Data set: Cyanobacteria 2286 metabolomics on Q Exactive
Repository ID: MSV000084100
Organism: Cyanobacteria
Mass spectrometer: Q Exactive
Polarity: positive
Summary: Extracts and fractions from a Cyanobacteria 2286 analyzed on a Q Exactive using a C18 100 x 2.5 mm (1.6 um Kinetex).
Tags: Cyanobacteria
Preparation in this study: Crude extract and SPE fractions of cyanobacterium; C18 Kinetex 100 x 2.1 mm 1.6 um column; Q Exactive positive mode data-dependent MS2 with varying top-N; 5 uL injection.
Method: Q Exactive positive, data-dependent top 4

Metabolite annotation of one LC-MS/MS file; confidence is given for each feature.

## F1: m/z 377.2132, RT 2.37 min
177.0886; 100 C7H9N6+
207.0991; 73
163.0729; 39 C6H7N6+
283.1538; 11 C13H21N3O4+•
269.1364; 10
239.1280; 8
301.1609; 8 C11H21N6O4+ (C3H8O2 lost)
168.0657; 7
72.0531; 6
58.9379; 5
ID: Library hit: COCN(CO)c1nc(N(COC)COC)nc(N(COC)COC)n1; C14H28N6O6; [M+H]+.

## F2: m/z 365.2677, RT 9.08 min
347.2590; 100 C22H35O3+ (H2O lost)
57.0706; 53 C4H9+
165.1287; 26 C11H17O+
85.0653; 22 C5H9O+
263.2021; 22 C17H27O2+
177.1271; 20 C12H17O+
154.0252; 17
108.0729; 17
233.8876; 16
104.0266; 16 C7H4O+•
ID: Likely formula C22H36O4 ([M+H]+, ion C22H37O4+).
Candidates for C22H36O4 [M+H]+, with the chance of each: CC(C)CCC(=O)C1(C)C(O)=C(C(=O)CC(C)C)C(=O)C1CCC(C)C 0.13; CC(C)CCC1=C(O)C(C)(CCC(C)C)C(=O)C(C(=O)CC(C)C)=C1O 0.10; CCC(C)C(=O)C1=C(O)C(CCC(C)C)=C(O)C(C)(CCC(C)C)C1=O (in silico) 0.04; other 0.73

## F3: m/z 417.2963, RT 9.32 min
145.0612; 100 C5H9N2O3+
106.0502; 48 C3H8NO3+
399.2872; 35 C21H39N2O5+ (H2O lost)
312.2544; 33 C18H34NO3+
116.0346; 26 C4H6NO3+
60.0450; 18 C2H6NO+
237.2222; 18 C16H29O+
381.2779; 16 C21H37N2O4+ (2 H2O lost)
284.2612; 12
266.2509; 11
69.0707; 8 C5H9+
83.0860; 8 C6H11+
97.1017; 7 C7H13+
163.0722; 7 C5H11N2O4+
187.0723; 7 C7H11N2O4+
55.0550; 5 C4H7+
95.0862; 5 C7H11+
71.0864; 5 C5H11+
135.1174; 4 C10H15+
382.1793; 4
88.0398; 4 C3H6NO2+
57.0707; 4 C4H9+
ID: Likely formula C21H40N2O6 ([M+H]+, ion C21H41N2O6+). Class: Carboxylic acids and derivatives.
Candidates for C21H40N2O6 [M+H]+, with the chance of each: CCCCCCCCCCCCCC(O)CC(=O)NCC(=O)NC(CO)C(=O)O (in silico) 0.15; CC(C)CCCCCCCCCCC(O)CC(=O)NCC(=O)NC(CO)C(=O)O (in silico) 0.06; other 0.79

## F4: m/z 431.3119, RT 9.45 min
145.0612; 100 C5H9N2O3+
106.0502; 55 C3H8NO3+
326.2701; 38 C19H36NO3+
413.3026; 38 C22H41N2O5+ (H2O lost)
298.2749; 30 C18H36NO2+
116.0345; 26 C4H6NO3+
60.0450; 23 C2H6NO+
280.2638; 18 C18H34NO+
395.2914; 14 C22H39N2O4+ (2 H2O lost)
69.0704; 9 C5H9+
251.2374; 7 C17H31O+
163.0718; 7 C5H11N2O4+
97.1011; 7 C7H13+
57.0705; 6 C4H9+
83.0858; 6 C6H11+
187.0724; 6 C7H11N2O4+
81.0704; 6 C6H9+
95.0860; 5 C7H11+
88.0399; 5 C3H6NO2+
121.1018; 4 C9H13+
71.0863; 4
67.0550; 4
ID: Likely formula C22H42N2O6 ([M+H]+, ion C22H43N2O6+). Class: Carboxylic acids and derivatives.
Candidates for C22H42N2O6 [M+H]+, with the chance of each: N-3-hydroxy-13-methyl-hexadecanoyl glycyl-serine, CC(C)CCCCCCCCCCCC(O)CC(=O)NCC(=O)NC(CO)C(=O)O 0.30; CCCCCCCCCCCCCCC(O)CC(=O)NCC(=O)NC(CO)C(=O)O (in silico) 0.03; CCCC(C)CCCCCCCCCC(O)CC(=O)NCC(=O)NC(CO)C(=O)O 0.03; other 0.64

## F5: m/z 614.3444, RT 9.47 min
164.1075; 100 C10H14NO+
91.0544; 46 C7H7+
222.1496; 40 C13H20NO2+
86.0967; 19 C5H12N+
388.2242; 8 C21H30N3O4+
293.1505; 7 C15H21N2O4+
323.1970; 6 C17H27N2O4+
265.1550; 6 C14H21N2O3+
74.0604; 6 C3H8NO+
333.1820; 3
275.1399; 3
208.0969; 3
ID: Likely formula C33H47N3O8 ([M+H]+, ion C33H48N3O8+).

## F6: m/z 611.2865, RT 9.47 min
611.2880; 100 C35H39N4O6+ precursor
421.2401; 29
465.2297; 29 C29H29N4O2+
567.2999; 26 C34H39N4O4+ (CO2 lost)
538.2578; 19 C34H36NO5+ (CH3N3O lost)
451.2158; 13
479.2479; 11 C30H31N4O2+
494.2706; 9 C33H36NO3+
406.2184; 6 C29H28NO+
565.2861; 6
407.2266; 6 C29H29NO+•
466.2410; 5
537.2513; 5 C32H33N4O4+ (C3H6O2 lost)
493.2581; 5
349.7398; 4
311.1935; 3 C11H27N4O6+
463.2264; 3
141.8932; 3
90.0050; 3
67.8794; 3
215.0467; 3 C11H7N2O3+
87.8726; 3
ID: Likely formula C35H38N4O6 ([M+H]+, ion C35H39N4O6+). Class: Tetrapyrroles and derivatives.
Candidates for C35H38N4O6 [M+H]+, with the chance of each: CCC1=C(C)C2=NC1=CC1=NC(=C(CC(=O)OC)C3=NC(=CC4=NC(=C2)C(CC)=C4C)C(C)C3CCC(=O)O)C(C(=O)O)=C1C (in silico) 0.06; CCC1c2cc3[nH]c4c(c3C)C(=O)C(C(=O)O)c4c3nc(cc4[nH]c(cc(n2)C1C)c(C(C)=O)c4C)C(C)C3CCC(=O)OC 0.06; other 0.88

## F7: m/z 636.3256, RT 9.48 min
536.2746; 100
356.1600; 23
492.2527; 19
91.0547; 17 C7H7+
244.1330; 15 C15H18NO2+
345.1806; 13
636.3251; 11 C33H47N3NaO8+ precursor
301.1539; 10
400.1843; 9 C19H27N3NaO5+
371.1836; 6
437.9644; 5
382.4193; 5
542.0392; 5
105.8881; 5
96.0940; 4
ID: Likely formula C33H47N3O8 ([M+Na]+, ion C33H47N3NaO8+). This ion alone may not settle the call.

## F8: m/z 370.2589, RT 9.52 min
70.0656; 100 C4H8N+
188.0921; 26 C8H14NO4+
121.0655; 12 C8H9O+
252.2345; 9
85.8641; 4
67.0547; 3
57.0709; 3
ID: Likely formula C20H35NO5 ([M+H]+, ion C20H36NO5+). Class: Carboxylic acids and derivatives.

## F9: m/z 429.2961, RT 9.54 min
148.0607; 100 C5H10NO4+
102.0552; 46 C4H8NO2+
282.2438; 31 C17H32NO2+
254.2495; 10 C16H32NO+
74.0243; 7 C2H4NO2+
88.0399; 6 C3H6NO2+
116.0351; 5 C4H6NO3+
84.8841; 4
60.0450; 3
ID: Likely formula C22H40N2O6 ([M+H]+, ion C22H41N2O6+). Class: Carboxylic acids and derivatives.

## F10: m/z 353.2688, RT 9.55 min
335.2589; 100 C21H35O3+ (H2O lost)
317.2485; 84 C21H33O2+ (2 H2O lost)
165.1279; 62 C11H17O+
81.0702; 36 C6H9+
71.0860; 28
289.2534; 28
95.0857; 26 C7H11+
69.0704; 24 C5H9+
109.0651; 21 C7H9O+
99.0806; 21
209.1904; 18
93.0702; 18 C7H9+
67.0547; 18 C5H7+
105.0702; 15 C8H9+
55.0548; 14 C4H7+
119.0859; 14 C9H11+
107.0858; 13 C8H11+
121.1013; 12 C9H13+
109.1014; 12 C8H13+
133.1016; 11 C10H13+
91.0543; 10 C7H7+
83.0860; 8 C6H11+
ID: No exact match. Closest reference: FA 18:2;O3 ([M+H-H2O]+ 311.2217), shifted by +42.0470 (+C3H6). (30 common, 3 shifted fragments) Ion formula C21H37O4+. The formula is firmer than the structure.

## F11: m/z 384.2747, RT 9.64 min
70.0656; 100 C4H8N+
188.0922; 50 C8H14NO4+
57.0705; 11 C4H9+
71.0860; 10 C5H11+
116.0709; 7 C5H10NO2+
85.1014; 6 C6H13+
384.2755; 4 C21H38NO5+ precursor
266.2487; 3
ID: Likely formula C21H37NO5 ([M+H]+, ion C21H38NO5+). Class: Carboxylic acids and derivatives.

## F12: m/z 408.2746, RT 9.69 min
95.0858; 100 C7H11+
221.1908; 91 C15H25O+
81.0703; 54 C6H9+
83.0859; 34 C6H11+
69.0704; 28 C5H9+
109.1015; 27 C8H13+
55.0549; 27 C4H7+
67.0547; 25 C5H7+
70.0656; 21 C4H8N+
408.2751; 17 C23H38NO5+ precursor
188.0923; 15 C8H14NO4+
290.2489; 14 C19H32NO+
97.1014; 13 C7H13+
57.0705; 11 C4H9+
367.1981; 9
133.1016; 8 C10H13+
123.1172; 8 C9H15+
203.1805; 7 C15H23+
93.0702; 6 C7H9+
71.0861; 6 C5H11+
95.0494; 6 C6H7O+
318.2451; 5 C20H32NO2+ (C3H6O3 lost)
ID: The ion is C23H38NO5+. Class: Carboxylic acids and derivatives.

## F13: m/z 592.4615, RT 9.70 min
334.2421; 100 C17H36NO3S+
352.2530; 94 C17H38NO4S+
124.0065; 74 C2H6NO3S+
95.0862; 21 C7H11+
556.4461; 20
69.0706; 18 C5H9+
81.0705; 18 C6H9+
55.0550; 16 C4H7+
574.4564; 16
67.0549; 15 C5H7+
109.1018; 14 C8H13+
83.0862; 12 C6H11+
70.0658; 11 C4H8N+
338.2401; 11
252.2694; 10 C17H34N+
105.9966; 10 C2H4NO2S+
188.1000; 7
352.2955; 7
325.7960; 6
185.0234; 6
237.9153; 6
87.0769; 6
ID: Likely formula C32H65NO6S ([M+H]+, ion C32H66NO6S+). Class: Fatty Acyls.
Candidates for C32H65NO6S [M+H]+, with the chance of each: CC(C)CCCCCCCCCCCC(O)C(CS(=O)(=O)O)NC(=O)C(O)CCCCCCCCCCC(C)C 0.23; CCCCCCCCCCCCCCC(O)C(CS(=O)(=O)O)NC(=O)C(O)CCCCCCCCCCCCC 0.03; other 0.74

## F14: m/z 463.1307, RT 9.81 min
299.0627; 100
225.0436; 83
223.0644; 64
91.0576; 31 C4H11S+
167.0560; 25
227.0229; 17
355.0709; 16
281.0515; 15
283.0315; 15
285.0103; 10
297.0832; 9
149.0452; 7
267.0001; 7
73.0472; 6
207.0318; 6
114.0737; 5
303.0214; 4 C15H6F3N2S+
268.9780; 4
373.0814; 4
359.0314; 4 C17H9F2N2O3S+
ID: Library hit: CC1CN(c2ccc(OC(F)(F)F)cc2)CC(C)N1S(=O)(=O)c1cccc2c1CC(C(=O)O)C2; C23H25F3N2O5S; [M+H-2H2O]+.
